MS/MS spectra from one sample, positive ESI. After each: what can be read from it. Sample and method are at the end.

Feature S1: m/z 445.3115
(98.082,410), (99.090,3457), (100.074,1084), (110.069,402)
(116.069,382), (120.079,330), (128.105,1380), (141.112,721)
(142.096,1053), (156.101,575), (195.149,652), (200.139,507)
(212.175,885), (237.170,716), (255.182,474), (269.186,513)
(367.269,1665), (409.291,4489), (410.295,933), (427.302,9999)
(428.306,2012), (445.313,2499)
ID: The ion is C20H41N6O5+. This ion alone may not settle the call. Confidence 0.95. Retention time: 4.5 min.
Peak formulas, by exact mass: 445.313 = C20H41N6O5+ (precursor); 427.302 = C20H39N6O4+ (H2O lost); 409.291 = C20H37N6O3+ (2 H2O lost); 367.269 = C19H35N4O3+ (CH6N2O2 lost); 195.149 = C11H19N2O+; 156.101 = C8H14NO2+; 142.096 = C6H12N3O+; 141.112 = C6H13N4+; 128.105 = C7H14NO+; 110.069 = C5H8N3+; 100.074 = C5H10NO+; 99.090 = C5H11N2+

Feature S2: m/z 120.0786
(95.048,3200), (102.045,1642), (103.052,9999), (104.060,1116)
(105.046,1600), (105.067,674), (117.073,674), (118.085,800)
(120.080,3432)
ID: The ion is C8H10N+. Confidence 0.92. Retention time: 4.6 min.
Peak formulas, by exact mass: 120.080 = C8H10N+ (precursor); 103.052 = C8H7+ (NH3 lost)

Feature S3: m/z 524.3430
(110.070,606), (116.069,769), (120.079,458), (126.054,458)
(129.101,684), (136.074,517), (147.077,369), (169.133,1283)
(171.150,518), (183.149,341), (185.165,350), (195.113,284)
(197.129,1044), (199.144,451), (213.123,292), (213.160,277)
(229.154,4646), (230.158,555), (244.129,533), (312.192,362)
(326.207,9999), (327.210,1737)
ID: Likely formula C26H45N5O6 ([M+H]+, ion C26H46N5O6+). Confidence 0.92. Retention time: 4.9 min.
Structure candidates for C26H45N5O6 [M+H]+, most likely first: CC(C)CC(NC(=O)C1CCCN1C(=O)C1CCCN1C(=O)C(NC(=O)C(N)C(C)C)C(C)C)C(=O)O (in silico) 13%; CCC(C)C(NC(=O)C1CCCN1C(=O)C1CCCN1C(=O)C(NC(=O)C(N)C(C)C)C(C)C)C(=O)O (in silico) 5%; other 82%
Peak formulas, by exact mass: 326.207 = C16H28N3O4+ (C10H18N2O2 lost); 169.133 = C9H17N2O+; 136.074 = C8H10NO+; 129.101 = C6H13N2O+; 126.054 = C6H8NO2+; 120.079 = C8H10N+; 116.069 = C5H10NO2+; 110.070 = C5H8N3+

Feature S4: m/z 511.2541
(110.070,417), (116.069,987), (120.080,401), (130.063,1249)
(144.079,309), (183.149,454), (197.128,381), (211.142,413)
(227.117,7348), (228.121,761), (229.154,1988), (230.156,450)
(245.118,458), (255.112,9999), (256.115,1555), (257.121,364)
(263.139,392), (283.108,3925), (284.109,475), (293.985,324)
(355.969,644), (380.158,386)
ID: Likely formula C27H34N4O6 ([M+H]+, ion C27H35N4O6+). Confidence 0.93. Retention time: 6.5 min.
Peak formulas, by exact mass: 283.108 = C16H15N2O3+; 227.117 = C14H15N2O+; 211.142 = C11H19N2O2+; 183.149 = C10H19N2O+; 130.063 = C9H8N+; 120.080 = C8H10N+; 116.069 = C5H10NO2+; 110.070 = C5H8N3+

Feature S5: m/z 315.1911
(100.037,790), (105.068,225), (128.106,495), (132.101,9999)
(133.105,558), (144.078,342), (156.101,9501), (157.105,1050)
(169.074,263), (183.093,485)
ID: Likely formula C15H26N2O5 ([M+H]+, ion C15H27N2O5+). Likely class: Carboxylic acids and derivatives. Confidence 0.90. Retention time: 6.5 min.
Peak formulas, by exact mass: 156.101 = C8H14NO2+ (C7H13NO3 lost); 132.101 = C6H14NO2+ (C9H13NO3 lost); 128.106 = C7H14NO+ (C8H13NO4 lost); 100.037 = C4H6NO2+

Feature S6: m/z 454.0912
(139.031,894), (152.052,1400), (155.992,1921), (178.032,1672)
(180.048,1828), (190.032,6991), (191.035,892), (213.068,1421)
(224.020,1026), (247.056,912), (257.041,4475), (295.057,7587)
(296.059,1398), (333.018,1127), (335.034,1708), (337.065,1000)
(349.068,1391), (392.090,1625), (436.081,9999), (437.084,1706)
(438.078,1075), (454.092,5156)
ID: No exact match. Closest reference: Photoxenobactin D, CC1(C(N)=O)CSC(CC(O)C2CSC(C3CSC(c4ccccc4O)=N3)N2)=N1 ([M+H]+ 453.1083), shifted by +0.9840 (+O -HN). Ion C19H24N3O4S3+, neutral C19H23N3O4S3. Probably NH replaced by O (such as amide to acid); the site is not known. The formula is firmer than the structure. Retention time: 6.6 min.
Peak formulas, by exact mass: 454.092 = C19H24N3O4S3+ (precursor); 436.081 = C19H22N3O3S3+ (H2O lost); 333.018 = C15H13N2OS3+ (C4H11NO3 lost); 180.048 = C6H14NOS2+; 155.992 = C6H6NS2+; 139.031 = C6H7N2S+

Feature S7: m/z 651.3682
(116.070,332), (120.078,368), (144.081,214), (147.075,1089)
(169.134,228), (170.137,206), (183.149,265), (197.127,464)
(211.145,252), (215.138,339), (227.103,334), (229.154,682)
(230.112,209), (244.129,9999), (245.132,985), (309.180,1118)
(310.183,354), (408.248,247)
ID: The ion is C31H51N6O9+. Confidence 0.95. Retention time: 6.7 min.
Peak formulas, by exact mass: 229.154 = C11H21N2O3+; 197.127 = C10H17N2O2+; 147.075 = C5H11N2O3+

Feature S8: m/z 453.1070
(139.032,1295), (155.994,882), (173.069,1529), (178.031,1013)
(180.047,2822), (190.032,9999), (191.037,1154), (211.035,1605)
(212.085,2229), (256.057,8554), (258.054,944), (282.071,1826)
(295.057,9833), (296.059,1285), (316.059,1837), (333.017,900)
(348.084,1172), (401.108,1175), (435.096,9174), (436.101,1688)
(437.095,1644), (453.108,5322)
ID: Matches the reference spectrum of Photoxenobactin D. Formula C19H24N4O3S3, ion [M+H]+, structure CC1(C(N)=O)CSC(CC(O)C2CSC(C3CSC(c4ccccc4O)=N3)N2)=N1. Isomers are not excluded. Retention time: 7.2 min.
Peak formulas, by exact mass: 453.108 = C19H25N4O3S3+ (precursor); 435.096 = C19H23N4O2S3+ (H2O lost); 333.017 = C15H13N2OS3+ (C4H12N2O2 lost); 316.059 = C12H18N3OS3+ (C7H7NO2 lost); 258.054 = C14H12NO2S+ (C5H13N3OS2 lost); 178.031 = C9H8NOS+; 173.069 = C10H9N2O+; 139.032 = C6H7N2S+

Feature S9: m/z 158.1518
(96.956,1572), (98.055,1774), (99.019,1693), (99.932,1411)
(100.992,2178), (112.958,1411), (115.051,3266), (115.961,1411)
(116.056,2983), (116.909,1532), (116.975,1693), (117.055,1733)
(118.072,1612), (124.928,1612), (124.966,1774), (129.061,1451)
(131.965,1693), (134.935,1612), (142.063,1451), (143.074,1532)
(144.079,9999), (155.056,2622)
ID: Unknown. Retention time: 7.2 min.

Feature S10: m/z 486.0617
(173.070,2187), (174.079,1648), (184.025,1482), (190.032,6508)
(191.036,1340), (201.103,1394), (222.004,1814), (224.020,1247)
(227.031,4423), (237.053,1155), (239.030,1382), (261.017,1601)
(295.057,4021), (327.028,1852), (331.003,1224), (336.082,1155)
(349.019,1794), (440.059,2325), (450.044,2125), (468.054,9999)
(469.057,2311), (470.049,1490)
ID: [M+H]+ of C19H23N3O4S4. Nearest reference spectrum Photoxenobactin C, CC1(NC(=O)CC(O)C2CSC(C3CSC(c4ccccc4O)=N3)N2)CSSC1=O; the fit is partial, so an isomer is as likely. Retention time: 7.7 min.

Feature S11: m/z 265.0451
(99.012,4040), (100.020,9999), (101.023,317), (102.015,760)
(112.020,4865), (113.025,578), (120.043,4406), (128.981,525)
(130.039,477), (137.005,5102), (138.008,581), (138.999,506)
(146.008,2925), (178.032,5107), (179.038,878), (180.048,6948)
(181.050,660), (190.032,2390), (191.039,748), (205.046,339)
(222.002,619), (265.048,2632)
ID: Likely formula C12H12N2OS2 ([M+H]+, ion C12H13N2OS2+). Confidence 0.95. Retention time: 7.9 min.
Structure candidates for C12H12N2OS2 [M+H]+, most likely first: Oc1ccccc1C1=NC(C2N=CCS2)CS1 (in silico) 15%; other 85%
Peak formulas, by exact mass: 222.002 = C10H8NOS2+ (C2H5N lost); 180.048 = C9H10NOS+ (C3H3NS lost); 146.008 = C5H8NS2+ (C7H5NO lost); 138.999 = C2H7N2OS2+ (C10H6 lost); 137.005 = C7H5OS+ (C5H8N2S lost); 128.981 = C5H5S2+ (C7H8N2O lost); 120.043 = C7H6NO+ (C5H7NS2 lost); 112.020 = C5H6NS+ (C7H7NOS lost); 100.020 = C4H6NS+ (C8H7NOS lost)

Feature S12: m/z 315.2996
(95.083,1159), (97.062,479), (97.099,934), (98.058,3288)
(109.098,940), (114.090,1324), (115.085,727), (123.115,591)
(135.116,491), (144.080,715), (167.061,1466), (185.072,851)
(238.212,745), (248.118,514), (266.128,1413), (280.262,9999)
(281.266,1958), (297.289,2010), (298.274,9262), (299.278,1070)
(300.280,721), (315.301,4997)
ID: Likely formula C18H38N2O2 ([M+H]+, ion C18H39N2O2+). Confidence 0.98. Retention time: 8.3 min.
Structure candidates for C18H38N2O2 [M+H]+, most likely first: CCCCCCCCCCCC(O)CC(=O)NCCCCN (in silico) 8%; other 92%
Peak formulas, by exact mass: 315.301 = C18H39N2O2+ (precursor); 298.274 = C18H36NO2+ (NH3 lost); 297.289 = C18H37N2O+ (H2O lost); 280.262 = C18H34NO+ (H2O + NH3 lost); 238.212 = C15H28NO+ (C3H11NO lost); 135.116 = C10H15+ (C8H24N2O2 lost); 123.115 = C9H15+ (C9H24N2O2 lost); 115.085 = C5H11N2O+; 114.090 = C6H12NO+; 98.058 = C5H8NO+; 97.099 = C7H13+; 97.062 = C6H9O+

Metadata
Organism: Xenorhabdus
MS platform: impact
Preparation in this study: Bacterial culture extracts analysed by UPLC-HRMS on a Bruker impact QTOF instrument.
Data set: Xenorhabdus Photorhabdus GoetheUni
Tags: Xenorhabdus, Photorhabus
Repository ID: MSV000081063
